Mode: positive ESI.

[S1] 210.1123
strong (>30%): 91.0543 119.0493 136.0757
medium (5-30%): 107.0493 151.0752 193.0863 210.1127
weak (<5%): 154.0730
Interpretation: Tyrosine ethyl ester, CCOC(=O)C(N)Cc1ccc(O)cc1; C11H15NO3, [M+H]+. No standard was run. Eluted at 2.0 min.
Peak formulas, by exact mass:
210.1127: C11H16NO3+ (precursor)
193.0863: C11H13O3+ (NH3 lost)
151.0752: C9H11O2+ (C2H5NO lost)
136.0757: C8H10NO+ tyrosine immonium
119.0493: C8H7O+ (C3H9NO2 lost)
107.0493: C7H7O+ hydroxybenzyl
91.0543: C7H7+ benzyl/tropylium
Structure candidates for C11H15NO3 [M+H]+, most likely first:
91% Tyrosine ethyl ester, CCOC(=O)C(N)Cc1ccc(O)cc1
9% other

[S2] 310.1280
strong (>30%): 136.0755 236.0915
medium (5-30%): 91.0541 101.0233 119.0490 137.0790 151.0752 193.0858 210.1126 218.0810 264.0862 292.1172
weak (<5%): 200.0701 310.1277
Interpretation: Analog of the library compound (CCOC(=O)C(Cc1ccc(O)cc1)NC(C)=O); mass difference +58.0055, +C2H2O2. 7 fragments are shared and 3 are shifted. Formula C15H19NO6, [M+H]+. Treat the relationship as a lead only. Eluted at 4.9 min.
Peak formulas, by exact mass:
310.1277: C15H20NO6+ (precursor)
264.0862: C13H14NO5+ (C2H6O lost)
236.0915: C12H14NO4+ (C3H6O2 lost)
210.1126: C11H16NO3+ (C4H4O3 lost)
193.0858: C11H13O3+ (C4H7NO3 lost)
151.0752: C9H11O2+ (C6H9NO4 lost)
136.0755: C8H10NO+ (C7H10O5 lost)
119.0490: C8H7O+ (C7H13NO5 lost)
101.0233: C4H5O3+
91.0541: C7H7+

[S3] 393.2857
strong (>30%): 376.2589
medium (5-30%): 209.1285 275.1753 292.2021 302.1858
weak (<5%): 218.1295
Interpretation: The ion is C21H37N4O3+. Eluted at 9.5 min.
Peak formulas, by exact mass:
376.2589: C21H34N3O3+ (NH3 lost)
292.2021: C16H26N3O2+ (C5H11NO lost)
275.1753: C16H23N2O2+ (C5H14N2O lost)
209.1285: C11H17N2O2+ (C10H20N2O lost)

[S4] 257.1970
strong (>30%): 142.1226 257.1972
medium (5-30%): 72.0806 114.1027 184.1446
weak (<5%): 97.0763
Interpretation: C12H25N4O2+; most likely C12H24N4O2 as [M+H]+. No structure assigned. Eluted at 3.2 min.
Peak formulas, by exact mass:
257.1972: C12H25N4O2+ (precursor)
184.1446: C9H18N3O+ (C3H7NO lost)
142.1226: C8H16NO+ (C4H9N3O lost)
114.1027: C5H12N3+ (C7H13NO2 lost)
97.0763: C5H9N2+ (C7H16N2O2 lost)
72.0806: C4H10N+ (C8H15N3O2 lost)

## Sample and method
Acquired on: impact II
This injection: run type: medium control; treatment: vehicle (DMSO); time: 24 h; medium: SCFM2; extract: C18 solid-phase extraction
Dataset: Burkholderia trimethoprim SCFM2vsLB
Repository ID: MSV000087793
